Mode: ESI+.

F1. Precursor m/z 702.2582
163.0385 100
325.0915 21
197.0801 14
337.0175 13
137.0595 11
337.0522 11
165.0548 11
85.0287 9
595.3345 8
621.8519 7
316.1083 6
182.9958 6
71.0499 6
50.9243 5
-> C31H44NO17+; most likely C31H40O17 as [M+NH4]+. No structure assigned. Observed at 252 s.
Peak assignments: 325.0915 = C15H17O8+; 197.0801 = C10H13O4+; 165.0548 = C9H9O3+; 163.0385 = C9H7O3+; 137.0595 = C8H9O2+; 85.0287 = C4H5O2+; 71.0499 = C4H7O+

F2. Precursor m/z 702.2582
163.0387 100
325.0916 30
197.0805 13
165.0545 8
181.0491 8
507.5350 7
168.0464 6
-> C31H44NO17+; most likely C31H40O17 as [M+NH4]+. No structure assigned. Observed at 254 s.
Peak assignments: 325.0916 = C15H17O8+; 197.0805 = C10H13O4+; 181.0491 = C9H9O4+; 165.0545 = C9H9O3+; 163.0387 = C9H7O3+

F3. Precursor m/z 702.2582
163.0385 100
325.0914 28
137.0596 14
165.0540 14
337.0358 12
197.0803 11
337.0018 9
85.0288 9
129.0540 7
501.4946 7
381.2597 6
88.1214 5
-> C31H44NO17+; most likely C31H40O17 as [M+NH4]+. No structure assigned. Observed at 255 s.
Peak assignments: 381.2597 = C29H33+; 325.0914 = C15H17O8+; 197.0803 = C10H13O4+; 165.0540 = C9H9O3+; 163.0385 = C9H7O3+; 137.0596 = C8H9O2+; 129.0540 = C6H9O3+; 85.0288 = C4H5O2+

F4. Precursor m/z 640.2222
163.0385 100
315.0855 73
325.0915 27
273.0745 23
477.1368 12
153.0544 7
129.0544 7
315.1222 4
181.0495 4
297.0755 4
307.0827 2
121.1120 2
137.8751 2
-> C29H38NO15+; most likely C29H34O15 as [M+NH4]+. No structure assigned. Observed at 257 s.
Peak assignments: 325.0915 = C15H17O8+; 315.1222 = C18H19O5+; 315.0855 = C17H15O6+; 181.0495 = C9H9O4+; 163.0385 = C9H7O3+; 153.0544 = C8H9O3+; 129.0544 = C6H9O3+

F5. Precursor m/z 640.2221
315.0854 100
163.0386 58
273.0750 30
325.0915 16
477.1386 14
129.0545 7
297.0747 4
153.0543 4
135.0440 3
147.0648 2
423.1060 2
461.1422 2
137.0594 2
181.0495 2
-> C29H38NO15+; most likely C29H34O15 as [M+NH4]+. No structure assigned. Observed at 257 s.
Peak assignments: 477.1386 = C23H25O11+; 325.0915 = C15H17O8+; 315.0854 = C17H15O6+; 273.0750 = C15H13O5+; 163.0386 = C9H7O3+; 129.0545 = C6H9O3+

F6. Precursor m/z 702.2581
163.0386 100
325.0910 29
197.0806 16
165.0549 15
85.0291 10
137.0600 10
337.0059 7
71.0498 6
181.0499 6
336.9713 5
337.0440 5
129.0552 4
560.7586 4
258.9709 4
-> C31H44NO17+; most likely C31H40O17 as [M+NH4]+. No structure assigned. Observed at 262 s.
Peak assignments: 337.0059 = C10H9O13+; 325.0910 = C15H17O8+; 197.0806 = C10H13O4+; 181.0499 = C9H9O4+; 165.0549 = C9H9O3+; 163.0386 = C9H7O3+; 137.0600 = C8H9O2+; 129.0552 = C6H9O3+; 85.0291 = C4H5O2+; 71.0498 = C4H7O+

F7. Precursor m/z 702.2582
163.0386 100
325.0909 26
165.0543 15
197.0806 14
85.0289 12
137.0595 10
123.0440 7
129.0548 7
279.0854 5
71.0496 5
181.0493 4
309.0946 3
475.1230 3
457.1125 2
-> C31H44NO17+; most likely C31H40O17 as [M+NH4]+. No structure assigned. Observed at 263 s.
Peak assignments: 325.0909 = C15H17O8+; 279.0854 = C14H15O6+; 197.0806 = C10H13O4+; 165.0543 = C9H9O3+; 163.0386 = C9H7O3+; 137.0595 = C8H9O2+; 129.0548 = C6H9O3+; 123.0440 = C7H7O2+; 85.0289 = C4H5O2+; 71.0496 = C4H7O+

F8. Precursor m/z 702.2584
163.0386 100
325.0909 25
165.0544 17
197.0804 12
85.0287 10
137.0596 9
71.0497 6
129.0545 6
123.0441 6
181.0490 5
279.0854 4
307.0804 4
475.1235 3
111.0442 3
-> C31H44NO17+; most likely C31H40O17 as [M+NH4]+. No structure assigned. Observed at 264 s.
Peak assignments: 325.0909 = C15H17O8+; 279.0854 = C14H15O6+; 197.0804 = C10H13O4+; 181.0490 = C9H9O4+; 165.0544 = C9H9O3+; 163.0386 = C9H7O3+; 137.0596 = C8H9O2+; 129.0545 = C6H9O3+; 123.0441 = C7H7O2+; 85.0287 = C4H5O2+; 71.0497 = C4H7O+

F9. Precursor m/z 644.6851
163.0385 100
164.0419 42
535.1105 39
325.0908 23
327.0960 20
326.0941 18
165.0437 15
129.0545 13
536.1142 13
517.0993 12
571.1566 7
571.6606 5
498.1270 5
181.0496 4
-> Unknown. Observed at 266 s.

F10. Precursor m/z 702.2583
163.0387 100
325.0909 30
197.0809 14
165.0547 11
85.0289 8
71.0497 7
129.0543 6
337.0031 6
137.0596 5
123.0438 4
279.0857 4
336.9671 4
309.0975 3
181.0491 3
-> C31H44NO17+; most likely C31H40O17 as [M+NH4]+. No structure assigned. Observed at 269 s.
Peak assignments: 337.0031 = C10H9O13+; 325.0909 = C15H17O8+; 197.0809 = C10H13O4+; 165.0547 = C9H9O3+; 163.0387 = C9H7O3+; 137.0596 = C8H9O2+; 129.0543 = C6H9O3+; 123.0438 = C7H7O2+; 85.0289 = C4H5O2+; 71.0497 = C4H7O+

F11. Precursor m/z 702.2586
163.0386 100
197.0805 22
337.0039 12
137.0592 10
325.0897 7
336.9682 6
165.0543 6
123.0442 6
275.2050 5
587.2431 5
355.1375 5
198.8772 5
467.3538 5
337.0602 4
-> C31H44NO17+; most likely C31H40O17 as [M+NH4]+. No structure assigned. Observed at 272 s.
Peak assignments: 355.1375 = C17H23O8+; 337.0602 = C8H17O14+; 337.0039 = C10H9O13+; 336.9682 = C9H5O14+; 197.0805 = C10H13O4+; 165.0543 = C9H9O3+; 163.0386 = C9H7O3+; 137.0592 = C8H9O2+; 123.0442 = C7H7O2+

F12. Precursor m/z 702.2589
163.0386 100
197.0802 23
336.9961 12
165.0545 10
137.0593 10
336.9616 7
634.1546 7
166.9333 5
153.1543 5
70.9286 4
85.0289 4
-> C31H44NO17+; most likely C31H40O17 as [M+NH4]+. No structure assigned. Observed at 273 s.
Peak assignments: 197.0802 = C10H13O4+; 165.0545 = C9H9O3+; 163.0386 = C9H7O3+; 137.0593 = C8H9O2+; 85.0289 = C4H5O2+

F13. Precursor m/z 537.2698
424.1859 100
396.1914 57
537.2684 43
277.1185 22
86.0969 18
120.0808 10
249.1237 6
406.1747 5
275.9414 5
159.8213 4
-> C29H37N4O6+; most likely C29H36N4O6 as [M+H]+. No structure assigned. Observed at 303 s.
Peak assignments: 537.2684 = C29H37N4O6+ precursor; 424.1859 = C23H26N3O5+; 406.1747 = C23H24N3O4+; 396.1914 = C22H26N3O4+; 277.1185 = C14H17N2O4+; 249.1237 = C13H17N2O3+; 120.0808 = C8H10N+; 86.0969 = C5H12N+

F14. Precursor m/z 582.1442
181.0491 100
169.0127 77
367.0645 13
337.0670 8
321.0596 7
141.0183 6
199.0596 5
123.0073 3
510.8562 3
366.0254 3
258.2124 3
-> C25H28NO15+; most likely C25H24O15 as [M+NH4]+. No structure assigned. Observed at 307 s.
Peak assignments: 367.0645 = C16H15O10+; 321.0596 = C15H13O8+; 199.0596 = C9H11O5+; 181.0491 = C9H9O4+; 169.0127 = C7H5O5+; 141.0183 = C6H5O4+

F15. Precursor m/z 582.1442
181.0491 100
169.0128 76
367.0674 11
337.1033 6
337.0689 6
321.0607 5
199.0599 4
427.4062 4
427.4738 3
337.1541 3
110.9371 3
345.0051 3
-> C25H28NO15+; most likely C25H24O15 as [M+NH4]+. No structure assigned. Observed at 308 s.
Peak assignments: 367.0674 = C16H15O10+; 321.0607 = C15H13O8+; 199.0599 = C9H11O5+; 181.0491 = C9H9O4+; 169.0128 = C7H5O5+

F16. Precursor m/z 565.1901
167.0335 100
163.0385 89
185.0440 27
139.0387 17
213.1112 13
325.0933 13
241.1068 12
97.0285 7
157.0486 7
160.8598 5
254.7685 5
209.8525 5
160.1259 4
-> The ion is C27H33O13+. Observed at 317 s.
Peak assignments: 325.0933 = C15H17O8+; 241.1068 = C12H17O5+; 185.0440 = C8H9O5+; 167.0335 = C8H7O4+; 163.0385 = C9H7O3+; 139.0387 = C7H7O3+; 97.0285 = C5H5O2+

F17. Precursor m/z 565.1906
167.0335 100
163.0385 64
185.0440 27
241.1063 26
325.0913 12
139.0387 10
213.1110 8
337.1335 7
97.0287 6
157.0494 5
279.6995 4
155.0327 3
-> The ion is C27H33O13+. Observed at 323 s.
Peak assignments: 325.0913 = C15H17O8+; 241.1063 = C12H17O5+; 185.0440 = C8H9O5+; 167.0335 = C8H7O4+; 163.0385 = C9H7O3+; 157.0494 = C7H9O4+; 139.0387 = C7H7O3+; 97.0287 = C5H5O2+

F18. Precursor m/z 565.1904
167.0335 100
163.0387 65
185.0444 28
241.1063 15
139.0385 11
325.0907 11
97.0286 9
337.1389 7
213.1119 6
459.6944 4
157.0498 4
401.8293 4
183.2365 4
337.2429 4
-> The ion is C27H33O13+. Observed at 323 s.
Peak assignments: 325.0907 = C15H17O8+; 241.1063 = C12H17O5+; 213.1119 = C11H17O4+; 185.0444 = C8H9O5+; 167.0335 = C8H7O4+; 163.0387 = C9H7O3+; 157.0498 = C7H9O4+; 139.0385 = C7H7O3+; 97.0286 = C5H5O2+

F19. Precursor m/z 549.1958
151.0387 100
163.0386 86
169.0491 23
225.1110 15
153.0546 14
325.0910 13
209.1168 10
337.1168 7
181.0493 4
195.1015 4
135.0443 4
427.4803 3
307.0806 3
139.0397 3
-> The ion is C27H33O12+. Observed at 329 s.
Peak assignments: 325.0910 = C15H17O8+; 209.1168 = C12H17O3+; 195.1015 = C11H15O3+; 181.0493 = C9H9O4+; 169.0491 = C8H9O4+; 163.0386 = C9H7O3+; 153.0546 = C8H9O3+; 151.0387 = C8H7O3+; 135.0443 = C8H7O2+

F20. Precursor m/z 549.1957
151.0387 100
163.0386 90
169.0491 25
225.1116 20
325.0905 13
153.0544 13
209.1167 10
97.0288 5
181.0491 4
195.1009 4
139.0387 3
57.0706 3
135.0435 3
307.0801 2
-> The ion is C27H33O12+. Observed at 329 s.
Peak assignments: 325.0905 = C15H17O8+; 225.1116 = C12H17O4+; 209.1167 = C12H17O3+; 195.1009 = C11H15O3+; 181.0491 = C9H9O4+; 169.0491 = C8H9O4+; 163.0386 = C9H7O3+; 153.0544 = C8H9O3+; 151.0387 = C8H7O3+; 97.0288 = C5H5O2+

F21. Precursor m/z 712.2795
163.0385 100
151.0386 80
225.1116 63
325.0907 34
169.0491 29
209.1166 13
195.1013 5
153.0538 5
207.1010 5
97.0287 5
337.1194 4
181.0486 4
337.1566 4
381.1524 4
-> C33H46NO16+; most likely C33H42O16 as [M+NH4]+. No structure assigned. Observed at 330 s.
Peak assignments: 325.0907 = C15H17O8+; 225.1116 = C12H17O4+; 209.1166 = C12H17O3+; 207.1010 = C12H15O3+; 195.1013 = C11H15O3+; 169.0491 = C8H9O4+; 163.0385 = C9H7O3+; 153.0538 = C8H9O3+; 151.0386 = C8H7O3+; 97.0287 = C5H5O2+

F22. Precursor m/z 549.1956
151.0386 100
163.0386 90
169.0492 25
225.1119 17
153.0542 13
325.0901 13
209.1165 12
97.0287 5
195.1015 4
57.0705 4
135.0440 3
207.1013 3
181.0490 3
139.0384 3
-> The ion is C27H33O12+. Observed at 331 s.
Peak assignments: 225.1119 = C12H17O4+; 209.1165 = C12H17O3+; 195.1015 = C11H15O3+; 169.0492 = C8H9O4+; 163.0386 = C9H7O3+; 153.0542 = C8H9O3+; 151.0386 = C8H7O3+; 97.0287 = C5H5O2+; 57.0705 = C4H9+

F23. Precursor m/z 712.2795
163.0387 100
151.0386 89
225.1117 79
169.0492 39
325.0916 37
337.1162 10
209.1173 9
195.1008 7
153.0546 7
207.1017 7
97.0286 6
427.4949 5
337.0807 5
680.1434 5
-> C33H46NO16+; most likely C33H42O16 as [M+NH4]+. No structure assigned. Observed at 331 s.
Peak assignments: 325.0916 = C15H17O8+; 225.1117 = C12H17O4+; 209.1173 = C12H17O3+; 207.1017 = C12H15O3+; 195.1008 = C11H15O3+; 169.0492 = C8H9O4+; 163.0387 = C9H7O3+; 153.0546 = C8H9O3+; 151.0386 = C8H7O3+; 97.0286 = C5H5O2+

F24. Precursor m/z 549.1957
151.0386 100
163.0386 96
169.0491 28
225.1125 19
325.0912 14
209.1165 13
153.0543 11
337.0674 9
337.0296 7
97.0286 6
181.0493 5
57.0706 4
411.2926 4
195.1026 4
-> The ion is C27H33O12+. Observed at 331 s.
Peak assignments: 325.0912 = C15H17O8+; 225.1125 = C12H17O4+; 209.1165 = C12H17O3+; 195.1026 = C11H15O3+; 181.0493 = C9H9O4+; 169.0491 = C8H9O4+; 163.0386 = C9H7O3+; 153.0543 = C8H9O3+; 151.0386 = C8H7O3+; 97.0286 = C5H5O2+; 57.0706 = C4H9+

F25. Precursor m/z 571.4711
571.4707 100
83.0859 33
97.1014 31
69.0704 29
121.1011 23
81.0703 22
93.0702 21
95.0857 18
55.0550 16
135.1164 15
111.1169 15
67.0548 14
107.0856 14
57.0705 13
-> The ion is C37H63O4+. Class: Glycerolipids. Observed at 438 s.
Peak assignments: 571.4707 = C37H63O4+ precursor; 135.1164 = C10H15+; 121.1011 = C9H13+; 111.1169 = C8H15+; 107.0856 = C8H11+; 97.1014 = C7H13+; 95.0857 = C7H11+; 93.0702 = C7H9+; 83.0859 = C6H11+; 81.0703 = C6H9+; 69.0704 = C5H9+; 67.0548 = C5H7+; 57.0705 = C4H9+; 55.0550 = C4H7+

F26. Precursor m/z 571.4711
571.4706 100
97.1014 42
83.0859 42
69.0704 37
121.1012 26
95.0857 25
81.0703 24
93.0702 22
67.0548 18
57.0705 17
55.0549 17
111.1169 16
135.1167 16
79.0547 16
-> The ion is C37H63O4+. Class: Glycerolipids. Observed at 443 s.
Peak assignments: 571.4706 = C37H63O4+ precursor; 135.1167 = C10H15+; 121.1012 = C9H13+; 111.1169 = C8H15+; 97.1014 = C7H13+; 95.0857 = C7H11+; 93.0702 = C7H9+; 83.0859 = C6H11+; 81.0703 = C6H9+; 79.0547 = C6H7+; 69.0704 = C5H9+; 67.0548 = C5H7+; 57.0705 = C4H9+; 55.0549 = C4H7+

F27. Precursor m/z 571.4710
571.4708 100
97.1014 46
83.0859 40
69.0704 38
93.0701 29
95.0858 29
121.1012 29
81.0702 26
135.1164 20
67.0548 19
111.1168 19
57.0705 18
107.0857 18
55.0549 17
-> The ion is C37H63O4+. Class: Glycerolipids. Observed at 447 s.
Peak assignments: 571.4708 = C37H63O4+ precursor; 135.1164 = C10H15+; 121.1012 = C9H13+; 111.1168 = C8H15+; 107.0857 = C8H11+; 97.1014 = C7H13+; 95.0858 = C7H11+; 93.0701 = C7H9+; 83.0859 = C6H11+; 81.0702 = C6H9+; 69.0704 = C5H9+; 67.0548 = C5H7+; 57.0705 = C4H9+; 55.0549 = C4H7+

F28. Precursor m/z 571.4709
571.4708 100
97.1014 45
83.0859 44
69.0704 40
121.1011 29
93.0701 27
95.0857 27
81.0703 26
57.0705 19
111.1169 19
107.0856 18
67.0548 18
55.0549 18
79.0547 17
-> The ion is C37H63O4+. Class: Glycerolipids. Observed at 448 s.
Peak assignments: 571.4708 = C37H63O4+ precursor; 121.1011 = C9H13+; 111.1169 = C8H15+; 107.0856 = C8H11+; 97.1014 = C7H13+; 95.0857 = C7H11+; 93.0701 = C7H9+; 83.0859 = C6H11+; 81.0703 = C6H9+; 79.0547 = C6H7+; 69.0704 = C5H9+; 67.0548 = C5H7+; 57.0705 = C4H9+; 55.0549 = C4H7+

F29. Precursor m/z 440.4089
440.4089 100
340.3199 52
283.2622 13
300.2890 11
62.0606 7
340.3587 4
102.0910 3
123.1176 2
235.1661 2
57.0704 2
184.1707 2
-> C27H54NO3+; most likely C27H53NO3 as [M+H]+. No structure assigned. Class: Fatty Acyls. Observed at 452 s.
Chance of each structure for C27H53NO3 [M+H]+: CCCCCCCCCCCCCCCC(=O)OCCN1C(C)(C)CC(O)CC1(C)C (in silico): 20%; other: 80%
Peak assignments: 440.4089 = C27H54NO3+ precursor; 340.3587 = C22H46NO+; 340.3199 = C21H42NO2+; 300.2890 = C18H38NO2+; 283.2622 = C18H35O2+; 123.1176 = C9H15+; 102.0910 = C5H12NO+; 62.0606 = C2H8NO+

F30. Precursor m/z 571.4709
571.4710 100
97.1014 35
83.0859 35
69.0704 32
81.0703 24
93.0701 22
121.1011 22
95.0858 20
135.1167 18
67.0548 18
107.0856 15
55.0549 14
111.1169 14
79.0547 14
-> The ion is C37H63O4+. Class: Glycerolipids. Observed at 452 s.
Peak assignments: 571.4710 = C37H63O4+ precursor; 135.1167 = C10H15+; 121.1011 = C9H13+; 111.1169 = C8H15+; 107.0856 = C8H11+; 97.1014 = C7H13+; 95.0858 = C7H11+; 93.0701 = C7H9+; 83.0859 = C6H11+; 81.0703 = C6H9+; 79.0547 = C6H7+; 69.0704 = C5H9+; 67.0548 = C5H7+; 55.0549 = C4H7+

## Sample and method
Species: Hemigraphis
Mass spectrometer: Orbitrap Fusion
Sample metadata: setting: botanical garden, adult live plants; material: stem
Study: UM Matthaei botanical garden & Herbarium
